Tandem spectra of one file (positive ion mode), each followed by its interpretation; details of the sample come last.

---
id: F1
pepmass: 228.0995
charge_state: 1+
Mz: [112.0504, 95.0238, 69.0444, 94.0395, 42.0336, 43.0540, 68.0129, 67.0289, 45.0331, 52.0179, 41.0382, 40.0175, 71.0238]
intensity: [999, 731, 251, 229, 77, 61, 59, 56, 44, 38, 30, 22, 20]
label: ["C4H6N3O+ (*n1ccc(=N)nc1O)", "C4H3N2O+", "C3H5N2+", "C4H4N3+", "C2H4N+", "C3H7+", "C3H2NO+", "C3H3N2+", "C2H5O+", "C3H2N+", "C3H5+", null, null]
Result: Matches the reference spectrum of Deoxycytidine. Formula C9H13N3O4, ion [M+H]+, structure N=c1ccn(C2CC(O)C(CO)O2)c(O)n1. Compound class: Nucleosides, nucleotides, and analogues / Pyrimidine nucleosides. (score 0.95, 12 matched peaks). It comes off at 11.3 min.

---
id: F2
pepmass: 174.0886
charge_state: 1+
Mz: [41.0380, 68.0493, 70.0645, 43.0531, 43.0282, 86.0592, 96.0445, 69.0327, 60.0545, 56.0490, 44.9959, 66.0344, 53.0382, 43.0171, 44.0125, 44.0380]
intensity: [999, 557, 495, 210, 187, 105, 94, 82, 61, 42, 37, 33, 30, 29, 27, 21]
label: ["C3H5+", "C4H6N+", "C4H8N+", null, null, "C4H8NO+", "C5H6NO+", "C4H5O+", null, "C3H6N+", null, null, null, null, null, null]
Result: Likely formula C6H11N3O3 ([M+H]+, ion C6H12N3O3+). Estimated probability 0.98. It comes off at 16.1 min.
Candidates for C6H11N3O3 [M+H]+, with the chance of each: 2-oxoarginine, N=C(N)NCCCC(=O)C(=O)O 38%; 5-(hydrazinylmethylideneamino)-2-oxopentanoic acid, NN=CNCCCC(=O)C(=O)O 9%; 2-hydroxy-1-methanehydrazonoylpyrrolidine-2-carboxylic acid, NN=CN1CCCC1(O)C(=O)O 5%; not listed 48%

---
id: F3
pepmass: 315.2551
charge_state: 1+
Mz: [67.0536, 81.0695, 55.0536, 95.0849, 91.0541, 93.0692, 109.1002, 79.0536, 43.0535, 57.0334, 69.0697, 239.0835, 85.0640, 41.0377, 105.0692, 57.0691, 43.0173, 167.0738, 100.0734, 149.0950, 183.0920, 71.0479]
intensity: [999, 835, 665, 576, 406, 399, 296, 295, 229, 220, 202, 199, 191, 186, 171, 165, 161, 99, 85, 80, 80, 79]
label: ["C5H7+", "C6H9+", "C4H7+", "C7H11+", "C7H7+", "C7H9+", "C8H13+", "C6H7+", "C3H7+", "C3H5O+", "C5H9+", null, "C5H9O+", "C3H5+", "C8H9+", "C4H9+", "C2H3O+", null, null, "C10H13O+", null, null]
Result: Likely formula C18H34O4 ([M+H]+, ion C18H35O4+). Class: Fatty Acyls. Estimated probability 0.85. It comes off at 3.7 min.

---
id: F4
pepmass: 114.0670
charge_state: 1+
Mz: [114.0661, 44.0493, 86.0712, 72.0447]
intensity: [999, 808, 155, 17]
label: ["C4H8N3O+ (precursor)", "C2H6N+", "C3H8N3+", null]
Result: Likely formula C4H7N3O ([M+H]+, ion C4H8N3O+). Estimated probability 0.98. It comes off at 10.0 min.
Candidates for C4H7N3O [M+H]+, with the chance of each: Creatinine, CN1CC(=O)NC1=N 44%; not listed 56%

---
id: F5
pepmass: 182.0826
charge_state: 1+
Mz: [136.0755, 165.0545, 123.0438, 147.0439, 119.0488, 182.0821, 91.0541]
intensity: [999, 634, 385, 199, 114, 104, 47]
label: ["C8H10NO+", "C9H9O3+", "C7H7O2+", "C9H7O2+", "C8H7O+", "C9H12NO3+ (precursor)", "C7H7+"]
Result: Putatively Tyrosine (C9H11NO3, [M+H]+): O=C(O)C(N)Cc1ccc(O)cc1. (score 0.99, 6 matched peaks). It comes off at 14.8 min.

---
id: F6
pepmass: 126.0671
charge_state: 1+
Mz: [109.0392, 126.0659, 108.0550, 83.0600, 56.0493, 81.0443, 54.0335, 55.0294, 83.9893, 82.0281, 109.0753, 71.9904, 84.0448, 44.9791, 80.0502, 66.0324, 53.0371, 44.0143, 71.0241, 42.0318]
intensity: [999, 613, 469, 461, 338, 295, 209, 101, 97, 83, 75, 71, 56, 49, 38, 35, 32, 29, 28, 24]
label: ["C5H5N2O+", "C5H8N3O+ (precursor)", "C5H6N3+", "C4H7N2+", "C3H6N+", "C4H5N2+", "C3H4N+", null, null, "C4H4NO+", null, null, null, null, null, null, null, null, "C2H3N2O+", null]
Result: C5H7N3O, seen as [M+H]+. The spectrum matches 5-methylcytosine, c1(C)c[nH]c(=O)nc1N (MSI level 2). Stereochemistry is not determined. Compound class: Organoheterocyclic compounds / Diazines. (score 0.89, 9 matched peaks). It comes off at 9.8 min.

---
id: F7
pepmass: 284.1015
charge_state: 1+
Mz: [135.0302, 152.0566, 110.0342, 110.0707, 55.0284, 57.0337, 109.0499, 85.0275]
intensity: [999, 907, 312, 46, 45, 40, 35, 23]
label: ["C5H3N4O+", "C5H6N5O+", "C4H4N3O+", "C5H8N3+", "C2H3N2+", null, null, null]
Result: Likely formula C10H13N5O5 ([M+H]+, ion C10H14N5O5+). Class: Purine nucleosides. Estimated probability 0.93. It comes off at 14.2 min.
Candidates for C10H13N5O5 [M+H]+, with the chance of each: Guanosine, Nc1nc2c(ncn2C2OC(CO)C(O)C2O)c(=O)[nH]1 40%; not listed 60%

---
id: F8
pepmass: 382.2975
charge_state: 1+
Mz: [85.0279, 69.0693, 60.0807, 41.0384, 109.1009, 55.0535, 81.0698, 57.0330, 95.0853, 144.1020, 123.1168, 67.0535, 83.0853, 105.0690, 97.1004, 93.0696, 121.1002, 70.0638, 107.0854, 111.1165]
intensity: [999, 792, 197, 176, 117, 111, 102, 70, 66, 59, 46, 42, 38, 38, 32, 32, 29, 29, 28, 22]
label: ["C4H5O2+", "C5H9+", "C3H10N+", "C3H5+", "C8H13+", "C4H7+", "C6H9+", "C3H5O+", "C7H11+", "C7H14NO2+", "C9H15+", "C5H7+", "C6H11+", "C8H9+", "C7H13+", null, "C9H13+", null, null, "C8H15+"]
Result: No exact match. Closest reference: CAR 18:2 ([M+H]+ 424.3421), shifted by -42.0470 (-C3H6). 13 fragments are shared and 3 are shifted. Formula C22H39NO4, [M+H]+. Reads as C3H6 fewer (shorter chain). Treat the relationship as a lead only. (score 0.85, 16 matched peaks). It comes off at 4.1 min.

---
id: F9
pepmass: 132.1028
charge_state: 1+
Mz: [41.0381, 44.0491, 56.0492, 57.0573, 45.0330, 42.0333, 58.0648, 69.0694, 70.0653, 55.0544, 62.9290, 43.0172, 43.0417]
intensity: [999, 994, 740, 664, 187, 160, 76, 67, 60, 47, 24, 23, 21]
label: ["C3H5+", "C2H6N+", "C3H6N+", null, "C2H5O+", "C2H4N+", "C3H8N+", "C5H9+", "C4H8N+", "C4H7+", null, null, null]
Result: Likely formula C6H13NO2 ([M+H]+, ion C6H14NO2+). Class: Carboxylic acids and derivatives. Estimated probability 0.98. It comes off at 12.4 min.
Candidates for C6H13NO2 [M+H]+, with the chance of each: Leucine, CC(C)CC(N)C(=O)O 40%; Isoleucine, CCC(C)C(N)C(=O)O 20%; not listed 40%

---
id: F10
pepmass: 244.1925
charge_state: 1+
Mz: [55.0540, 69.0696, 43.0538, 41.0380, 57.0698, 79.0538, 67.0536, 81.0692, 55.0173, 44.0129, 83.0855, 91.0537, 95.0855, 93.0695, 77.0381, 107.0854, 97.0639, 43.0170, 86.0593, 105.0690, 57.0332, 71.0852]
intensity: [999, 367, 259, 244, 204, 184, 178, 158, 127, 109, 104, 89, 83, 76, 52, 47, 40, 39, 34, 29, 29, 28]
label: ["C4H7+", "C5H9+", "C3H7+", "C3H5+", "C4H9+", "C6H7+", "C5H7+", "C6H9+", "C3H3O+", "CH2NO+", "C6H11+", "C7H7+", "C7H11+", "C7H9+", "C6H5+", "C8H11+", null, null, null, null, null, null]
Result: Likely formula C13H25NO3 ([M+H]+, ion C13H26NO3+). Estimated probability 0.99. It comes off at 4.1 min.
Candidates for C13H25NO3 [M+H]+, with the chance of each: 13-amino-13-oxotridecanoic acid, NC(=O)CCCCCCCCCCCC(=O)O (in silico) 14%; not listed 86%

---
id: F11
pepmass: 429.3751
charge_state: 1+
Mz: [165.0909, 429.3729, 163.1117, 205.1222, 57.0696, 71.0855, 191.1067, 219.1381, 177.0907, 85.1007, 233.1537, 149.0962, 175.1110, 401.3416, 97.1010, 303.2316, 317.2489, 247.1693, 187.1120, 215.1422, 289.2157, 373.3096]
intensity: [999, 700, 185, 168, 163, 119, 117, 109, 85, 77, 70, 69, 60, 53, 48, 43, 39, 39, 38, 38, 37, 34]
label: ["C10H13O2+", "C29H49O2+ (precursor)", "C11H15O+", "C13H17O2+", "C4H9+", "C5H11+", "C12H15O2+", "C14H19O2+", "C11H13O2+", "C6H13+", "C15H21O2+", "C10H13O+", "C12H15O+", "C27H45O2+", "C7H13+", "C20H31O2+", null, null, null, null, null, null]
Result: The ion is C29H49O2+. Class: Prenol lipids. Estimated probability 0.99. It comes off at 3.8 min.

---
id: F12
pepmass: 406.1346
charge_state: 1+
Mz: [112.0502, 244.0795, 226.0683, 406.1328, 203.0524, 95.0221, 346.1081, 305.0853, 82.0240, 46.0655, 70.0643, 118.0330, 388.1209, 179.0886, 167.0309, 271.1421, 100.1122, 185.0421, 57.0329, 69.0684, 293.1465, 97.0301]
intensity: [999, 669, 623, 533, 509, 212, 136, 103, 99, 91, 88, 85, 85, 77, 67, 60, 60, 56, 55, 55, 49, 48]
label: [null, "C8H15NNaO6+", "C8H13NNaO5+", "C14H25NNaO11+ (precursor)", "C6H12NaO6+", null, null, "C12H17O9+", null, "C2H8N+", "C4H8N+", null, "C14H23NNaO10+", null, "C6H8NaO4+", null, "C6H14N+", "C6H10NaO5+", "C3H5O+", null, null, null]
Result: Likely formula C14H25NO11 ([M+Na]+, ion C14H25NNaO11+). Class: Organooxygen compounds. Estimated probability 0.91. It comes off at 16.1 min.
Candidates for C14H25NO11 [M+Na]+, with the chance of each: Glycan Lacto-N-biose, CC(=O)NC1C(O)OC(CO)C(O)C1OC1OC(CO)C(O)C(O)C1O 23%; CC(=O)NC1C(CO)OC(O)C(O)C1OC1OC(CO)C(O)C(O)C1O 9%; beta-GalNAc-(1->4)-Gal, CC(=O)NC1C(OC2C(CO)OC(O)C(O)C2O)OC(CO)C(O)C1O 5%; Gal.beta.1-4GlcNAc, CC(=O)NC1C(O)OC(CO)C(OC2OC(CO)C(O)C(O)C2O)C1O 4%; not listed 59%

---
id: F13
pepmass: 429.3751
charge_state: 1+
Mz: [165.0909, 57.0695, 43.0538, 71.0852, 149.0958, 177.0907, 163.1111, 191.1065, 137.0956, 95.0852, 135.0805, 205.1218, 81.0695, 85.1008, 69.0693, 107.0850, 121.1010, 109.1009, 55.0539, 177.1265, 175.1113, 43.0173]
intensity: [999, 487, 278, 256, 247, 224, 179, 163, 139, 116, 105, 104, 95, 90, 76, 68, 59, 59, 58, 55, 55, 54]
label: ["C10H13O2+", "C4H9+", "C3H7+", "C5H11+", "C10H13O+", "C11H13O2+", "C11H15O+", "C12H15O2+", "C9H13O+", "C7H11+", "C9H11O+", "C13H17O2+", "C6H9+", "C6H13+", "C5H9+", "C8H11+", "C9H13+", "C8H13+", "C4H7+", "C12H17O+", "C12H15O+", "C2H3O+"]
Result: Tentative composition C29H49O2+. Class: Prenol lipids. Estimated probability 0.60. It comes off at 3.4 min.

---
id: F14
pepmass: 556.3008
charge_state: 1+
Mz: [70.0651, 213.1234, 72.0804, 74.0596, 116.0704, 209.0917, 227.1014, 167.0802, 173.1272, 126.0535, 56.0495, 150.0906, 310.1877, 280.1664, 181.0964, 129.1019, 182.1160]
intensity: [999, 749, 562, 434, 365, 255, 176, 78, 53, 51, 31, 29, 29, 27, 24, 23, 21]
label: ["C4H8N+", "C10H17N2O3+", "C4H10N+", "C3H8NO+", "C5H10NO2+", "C10H13N2O3+", "C10H15N2O4+", null, null, null, null, null, null, null, null, null, null]
Result: The ion is C25H42N5O9+. Class: Polypeptides. Estimated probability 0.99. It comes off at 4.5 min.

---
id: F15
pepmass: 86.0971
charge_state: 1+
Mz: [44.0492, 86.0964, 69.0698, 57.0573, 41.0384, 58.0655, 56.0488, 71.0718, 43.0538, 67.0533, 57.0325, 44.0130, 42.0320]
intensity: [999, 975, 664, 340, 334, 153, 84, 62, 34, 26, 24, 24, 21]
label: ["C2H6N+", "C5H12N+ (precursor)", "C5H9+", null, "C3H5+", "C3H8N+", "C3H6N+", null, null, null, null, null, null]
Result: The ion is C5H12N+. Estimated probability 1.00. It comes off at 12.5 min.

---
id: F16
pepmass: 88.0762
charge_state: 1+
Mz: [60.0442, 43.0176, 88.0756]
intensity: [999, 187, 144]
label: ["C2H6NO+", "C2H3O+", "C4H10NO+ (precursor)"]
Result: Likely formula C4H9NO ([M+H]+, ion C4H10NO+). Estimated probability 0.97. It comes off at 6.9 min.
Candidates for C4H9NO [M+H]+, with the chance of each: N-ethylacetamide, CCNC(C)=O 30%; Butyramide, CCCC(N)=O 10%; not listed 60%

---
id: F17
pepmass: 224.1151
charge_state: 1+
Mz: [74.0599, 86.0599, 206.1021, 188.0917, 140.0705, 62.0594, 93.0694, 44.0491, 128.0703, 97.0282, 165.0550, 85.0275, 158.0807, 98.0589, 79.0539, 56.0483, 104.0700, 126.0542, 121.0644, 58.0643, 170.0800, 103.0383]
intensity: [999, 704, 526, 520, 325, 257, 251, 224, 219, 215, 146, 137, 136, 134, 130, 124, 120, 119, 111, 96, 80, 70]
label: ["C3H8NO+", "C4H8NO+", "C8H16NO5+", "C8H14NO4+", "C7H10NO2+", "C2H8NO+", "C7H9+", "C2H6N+", "C6H10NO2+", "C5H5O2+", null, "C4H5O2+", "C7H12NO3+", "C5H8NO+", "C6H7+", null, "C4H10NO2+", "C6H8NO2+", null, "C3H8N+", "C8H12NO3+", "C4H7O3+"]
Result: Likely formula C8H17NO6 ([M+H]+, ion C8H18NO6+). Class: Organooxygen compounds. Estimated probability 0.76. It comes off at 15.9 min.

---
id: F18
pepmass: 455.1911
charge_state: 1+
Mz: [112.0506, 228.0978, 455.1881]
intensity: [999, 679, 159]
label: ["C4H6N3O+", "C9H14N3O4+", "C18H27N6O8+ (precursor)"]
Result: The ion is C18H27N6O8+. Class: Pyrimidine nucleosides. Estimated probability 0.97. It comes off at 11.3 min.

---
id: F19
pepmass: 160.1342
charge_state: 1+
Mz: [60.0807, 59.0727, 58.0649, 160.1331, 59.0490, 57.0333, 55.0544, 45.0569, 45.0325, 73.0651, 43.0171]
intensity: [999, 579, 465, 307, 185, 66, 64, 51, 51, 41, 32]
label: ["C3H10N+", null, "C3H8N+", "C8H18NO2+ (precursor)", "C3H7O+", "C3H5O+", "C4H7+", null, "C2H5O+", "C4H9O+", null]
Result: The ion is C8H18NO2+. Estimated probability 1.00. It comes off at 9.3 min.

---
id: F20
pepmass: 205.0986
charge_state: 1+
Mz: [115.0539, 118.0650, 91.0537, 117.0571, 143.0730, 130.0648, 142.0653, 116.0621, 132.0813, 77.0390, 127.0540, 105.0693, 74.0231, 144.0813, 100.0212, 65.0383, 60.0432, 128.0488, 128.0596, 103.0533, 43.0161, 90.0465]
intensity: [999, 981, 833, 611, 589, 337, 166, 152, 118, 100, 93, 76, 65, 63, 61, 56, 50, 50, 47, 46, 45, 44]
label: ["C9H7+", "C8H8N+ (*c1c[nH]c2ccccc12)", "C7H7+", "C8H7N+•", "C10H9N+•", "C9H8N+ indolylmethyl (quinolinium)", "C10H8N+", "C9H8+•", "C9H10N+ (*Cc1c[nH]c2ccccc12)", "C6H5+ phenyl", "C10H7+", "C8H9+", "C2H4NO2+", "C10H10N+", null, "C5H5+", null, "C9H6N+", null, "C8H7+", null, null]
Result: Putatively Tryptophan (C11H12N2O2, [M+H]+): NC(Cc1c[nH]c2ccccc12)C(=O)O. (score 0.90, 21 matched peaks). It comes off at 13.0 min.

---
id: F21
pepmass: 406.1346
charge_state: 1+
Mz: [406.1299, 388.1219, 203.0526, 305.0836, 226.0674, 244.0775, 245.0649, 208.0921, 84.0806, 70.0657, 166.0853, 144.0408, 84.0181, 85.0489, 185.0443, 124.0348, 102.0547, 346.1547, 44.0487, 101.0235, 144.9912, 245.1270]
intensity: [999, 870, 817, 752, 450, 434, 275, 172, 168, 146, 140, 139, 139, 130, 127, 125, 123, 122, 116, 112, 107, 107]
label: ["C14H25NNaO11+ (precursor)", "C14H23NNaO10+", "C6H12NaO6+", "C10H18NaO9+", "C8H13NNaO5+", null, "C10H13O7+", null, null, null, null, null, null, null, "C8H9O5+", null, null, null, null, null, null, null]
Result: Formula C14H25NO11, ion [M+Na]+. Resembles Gal.beta.1-4GlcNAc (CC(=O)NC1C(O)OC(CO)C(OC2OC(CO)C(O)C(O)C2O)C1O) but not peak for peak; possibly an isomer. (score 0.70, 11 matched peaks). It comes off at 15.1 min.

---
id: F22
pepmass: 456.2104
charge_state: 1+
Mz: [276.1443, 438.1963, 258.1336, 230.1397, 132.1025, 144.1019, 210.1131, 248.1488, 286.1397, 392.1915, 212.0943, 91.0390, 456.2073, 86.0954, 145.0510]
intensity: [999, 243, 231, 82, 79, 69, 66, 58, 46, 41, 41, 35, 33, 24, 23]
label: ["C12H22NO6+", "C18H32NO11+", "C12H20NO5+", null, "C6H14NO2+", "C7H14NO2+", "C11H16NO3+", "C11H22NO5+", null, "C17H30NO9+", null, null, "C18H34NO12+ (precursor)", null, null]
Result: Likely formula C18H33NO12 ([M+H]+, ion C18H34NO12+). Estimated probability 0.96. It comes off at 13.7 min.
Candidates for C18H33NO12 [M+H]+, with the chance of each: CC(C)CC(NCC1(O)OCC(O)C(OC2OC(CO)C(O)C(O)C2O)C1O)C(=O)O 23%; CC(C)CC(NCC1(O)OC(CO)C(OC2OC(CO)C(O)C(O)C2O)C1O)C(=O)O 13%; not listed 64%

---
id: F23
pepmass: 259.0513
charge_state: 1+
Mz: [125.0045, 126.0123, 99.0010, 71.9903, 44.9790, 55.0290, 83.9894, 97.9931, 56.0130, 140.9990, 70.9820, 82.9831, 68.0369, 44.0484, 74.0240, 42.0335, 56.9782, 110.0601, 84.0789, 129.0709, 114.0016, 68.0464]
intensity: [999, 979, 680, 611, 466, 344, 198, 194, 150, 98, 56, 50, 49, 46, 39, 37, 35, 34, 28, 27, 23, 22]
label: ["C6H5OS+", "C4H4N3S+", "C3H3N2S+", "C2H2NS+", "CHS+", "C2H3N2+", "C3H2NS+", "C3H2N2S+•", "C2H2NO+", null, null, null, null, "C2H6N+", null, null, null, null, null, null, null, null]
Result: Likely formula C8H10N4O4S ([M+H]+, ion C8H11N4O4S+). Estimated probability 0.98. It comes off at 10.6 min.
Candidates for C8H10N4O4S [M+H]+, with the chance of each: CON=C(C(=O)NCC(=O)O)c1csc(N)n1 (in silico) 17%; not listed 83%

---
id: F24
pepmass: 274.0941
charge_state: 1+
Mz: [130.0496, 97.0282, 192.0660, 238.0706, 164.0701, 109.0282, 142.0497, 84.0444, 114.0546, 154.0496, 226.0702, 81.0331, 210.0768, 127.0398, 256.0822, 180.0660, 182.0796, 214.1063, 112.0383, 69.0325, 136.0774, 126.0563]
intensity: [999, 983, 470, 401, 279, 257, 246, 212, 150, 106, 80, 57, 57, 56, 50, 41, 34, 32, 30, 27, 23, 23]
label: ["C5H8NO3+", "C5H5O2+", "C10H10NO3+", "C11H12NO5+", "C9H10NO2+", "C6H5O2+", "C6H8NO3+", "C4H6NO+", "C5H8NO2+", "C7H8NO3+", "C10H12NO5+", "C5H5O+", null, null, null, "C9H10NO3+", null, null, null, null, null, null]
Result: The ion is C11H16NO7+. Class: Carboxylic acids and derivatives. Estimated probability 0.99. It comes off at 14.6 min.
Candidates for C11H17NO8 [M+H-H2O]+, with the chance of each: N-Fructosyl pyroglutamate, O=C(O)C1CCC(=O)N1CC1(O)OC(CO)C(O)C1O 12%; O=C(O)C1CCC(=O)N1CC1(O)OCC(O)C(O)C1O 7%; O=C(CN1C(=O)CCC1C(=O)O)C(O)C(O)C(O)CO 4%; not listed 77%

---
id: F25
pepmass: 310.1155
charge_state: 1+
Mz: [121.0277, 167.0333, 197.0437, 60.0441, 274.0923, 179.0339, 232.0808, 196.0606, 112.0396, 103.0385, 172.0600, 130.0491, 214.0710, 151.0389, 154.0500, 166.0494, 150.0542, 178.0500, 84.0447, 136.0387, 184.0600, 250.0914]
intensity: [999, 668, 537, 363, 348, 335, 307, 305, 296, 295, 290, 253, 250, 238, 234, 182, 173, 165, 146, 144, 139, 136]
label: ["C7H5O2+", "C8H7O4+", "C9H9O5+", "C2H6NO+", "C11H16NO7+", "C9H7O4+", "C9H14NO6+", "C9H10NO4+", "C5H6NO2+", "C4H7O3+", "C7H10NO4+", "C5H8NO3+", "C9H12NO5+", "C8H7O3+", "C7H8NO3+", "C8H8NO3+", "C8H8NO2+", "C9H8NO3+", "C4H6NO+", "C7H6NO2+", "C8H10NO4+", "C9H16NO7+"]
Result: Likely formula C11H19NO9 ([M+H]+, ion C11H20NO9+). Class: Organooxygen compounds. Estimated probability 0.99. It comes off at 15.7 min.
Candidates for C11H19NO9 [M+H]+, with the chance of each: N-acetylneuraminate, CC(=O)NC1C(O)CC(O)(C(=O)O)OC1C(O)C(O)CO 30%; Aceneuramic acid, CC(=O)NC(C(O)CC(=O)C(=O)O)C(O)C(O)C(O)CO 10%; CC(=O)NC1C(O)CC(O)(C(=O)O)OC(C(O)CO)C1O 4%; CC(=O)NC1C(O)CC2(OC1C(O)C(O)CO)OC2(O)O 4%; CC(=O)NC(C(O)C(O)CO)C1OC(O)(C(=O)O)CC1O 4%; not listed 48%

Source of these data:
Organism: Mus musculus
Instrument: Agilent 6545 series quadrupole
Preparation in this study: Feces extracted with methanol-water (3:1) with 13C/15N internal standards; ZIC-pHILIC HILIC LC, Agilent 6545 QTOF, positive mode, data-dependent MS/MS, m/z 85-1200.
Strain: C57BL/6
Mouse group: C
Material: feces
Time: day 7
Project: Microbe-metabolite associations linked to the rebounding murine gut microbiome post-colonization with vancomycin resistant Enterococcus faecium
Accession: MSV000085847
